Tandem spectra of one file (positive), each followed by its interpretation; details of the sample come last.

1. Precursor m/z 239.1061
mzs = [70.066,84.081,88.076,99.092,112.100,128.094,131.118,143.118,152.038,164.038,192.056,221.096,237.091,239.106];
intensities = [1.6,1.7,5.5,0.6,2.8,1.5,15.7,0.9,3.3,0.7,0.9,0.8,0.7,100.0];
ion = ["C4H8N+","C5H10N+","C4H10NO+","C5H11N2+","","","C6H15N2O+ (piece *N1CCN(CCO)CC1)","C7H15N2O+ (piece *CN1CCN(CCO)CC1)","C4H10NO3S+ (C4H9NO lost)","C5H10NO3S+ (C3H9NO lost)","","C8H17N2O3S+ (H2O lost)","","C8H19N2O4S+ precursor"]
Interpretation: 4-(2-Hydroxyethyl)-1-piperazineethanesulfonic acid, C8H18N2O4S, [M+H]+, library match (level 2). SMILES O=S(=O)(O)CCN1CCN(CCO)CC1. CE 30.

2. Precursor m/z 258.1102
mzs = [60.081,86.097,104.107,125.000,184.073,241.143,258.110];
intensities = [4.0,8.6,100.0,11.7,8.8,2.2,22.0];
ion = ["C3H10N+","C5H12N+","C5H14NO+","C2H6O4P+","C5H15NO4P+ (C3H6O2 lost)","","C8H21NO6P+ precursor"]
Interpretation: Neutral formula C8H20NO6P ([M+H]+); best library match Glycero-3-phosphocholine, SMILES OC(CO)COP(=O)([O-])OCC[N+](C)(C)C. CE 30.

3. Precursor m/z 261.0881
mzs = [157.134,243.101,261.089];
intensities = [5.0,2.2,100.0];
ion = ["C8H17N2O+ (piece *CCN1CCN(CCO)CC1)","","C8H18N2NaO4S+ precursor"]
Interpretation: C8H18N2O4S, seen as [M+Na]+; assigned to 4-(2-Hydroxyethyl)-1-piperazineethanesulfonic acid, O=S(=O)(O)CCN1CCN(CCO)CC1. Class: Diazinanes. This ion alone may not settle the call. CE 30.

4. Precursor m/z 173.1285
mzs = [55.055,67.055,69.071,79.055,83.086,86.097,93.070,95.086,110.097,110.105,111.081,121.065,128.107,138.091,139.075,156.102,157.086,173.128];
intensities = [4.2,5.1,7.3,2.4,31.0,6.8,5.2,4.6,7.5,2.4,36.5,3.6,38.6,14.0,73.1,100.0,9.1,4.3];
ion = ["C4H7+","C5H7+","C5H9+","","C6H11+ (C2H6N2O2 lost)","C5H12N+ (C3H5NO2 lost)","C7H9+ (CH8N2O2 lost)","C7H11+ (CH6N2O2 lost)","C7H12N+ (CH5NO2 lost)","","C7H11O+ (CH6N2O lost)","","C7H14NO+ (CH3NO lost)","C8H12NO+ (H2O + NH3 lost)","","C8H14NO2+ (NH3 lost)","","C8H17N2O2+ precursor"]
Interpretation: Composition C8H17N2O2+; not identified further. CE 30.
Candidates, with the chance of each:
0.09 Octanediamide, NC(=O)CCCCCCC(N)=O as [M+H]+
0.05 Bemegride, CCC1(C)CC(=O)NC(=O)C1 as [M+NH4]+
0.86 not listed

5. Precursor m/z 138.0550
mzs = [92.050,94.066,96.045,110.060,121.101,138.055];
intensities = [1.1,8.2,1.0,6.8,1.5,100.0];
ion = ["C6H6N+ (CH2O2 lost)","C6H8N+ (CO2 lost)","C5H6NO+ (C2H2O lost)","C6H8NO+ (CO lost)","","C7H8NO2+ precursor"]
Interpretation: Composition C7H8NO2+; not identified further. CE 30.

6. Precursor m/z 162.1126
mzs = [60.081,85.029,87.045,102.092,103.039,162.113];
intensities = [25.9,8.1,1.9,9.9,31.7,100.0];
ion = ["C3H10N+","C4H5O2+ (C3H11NO lost)","C4H7O2+ (C3H9NO lost)","C5H12NO+ (C2H4O2 lost)","C4H7O3+ (C3H9N lost)","C7H16NO3+ precursor"]
Interpretation: Composition C7H16NO3+; not identified further. CE 30.

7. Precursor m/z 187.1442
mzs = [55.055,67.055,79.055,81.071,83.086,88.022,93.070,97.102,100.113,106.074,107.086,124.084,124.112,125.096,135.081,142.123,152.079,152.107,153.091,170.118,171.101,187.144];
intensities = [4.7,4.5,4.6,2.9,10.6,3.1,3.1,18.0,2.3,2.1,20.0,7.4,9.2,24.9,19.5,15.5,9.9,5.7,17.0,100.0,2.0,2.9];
ion = ["C4H7+","C5H7+","C6H7+","","C6H11+","","","C7H13+ (C2H6N2O2 lost)","","","C8H11+ (CH8N2O2 lost)","","C8H14N+ (CH5NO2 lost)","C8H13O+ (CH6N2O lost)","","C8H16NO+ (CH3NO lost)","","C9H14NO+ (H2O + NH3 lost)","","C9H16NO2+ (NH3 lost)","","C9H19N2O2+ precursor"]
Interpretation: Composition C9H19N2O2+; not identified further. CE 30.

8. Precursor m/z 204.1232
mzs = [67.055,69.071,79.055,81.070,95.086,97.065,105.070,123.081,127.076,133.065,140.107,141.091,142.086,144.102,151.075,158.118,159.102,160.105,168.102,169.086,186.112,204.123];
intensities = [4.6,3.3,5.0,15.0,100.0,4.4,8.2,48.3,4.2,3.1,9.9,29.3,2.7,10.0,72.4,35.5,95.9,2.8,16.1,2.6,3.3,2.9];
ion = ["C5H7+","","C6H7+","C6H9+","C7H11+","C6H9O+","C8H9+ (CH9NO4 lost)","C8H11O+ (CH7NO3 lost)","C7H11O2+ (C2H7NO2 lost)","","C8H14NO+ (CH2O2 + H2O lost)","C8H13O2+ (CH5NO2 lost)","","C7H14NO2+ (C2H4O2 lost)","C9H11O2+ (2 H2O + NH3 lost)","C8H16NO2+ (CH2O2 lost)","C8H15O3+ (CH3NO lost)","","C9H14NO2+ (2 H2O lost)","","","C9H18NO4+ precursor"]
Interpretation: Composition C9H18NO4+; not identified further. CE 30.
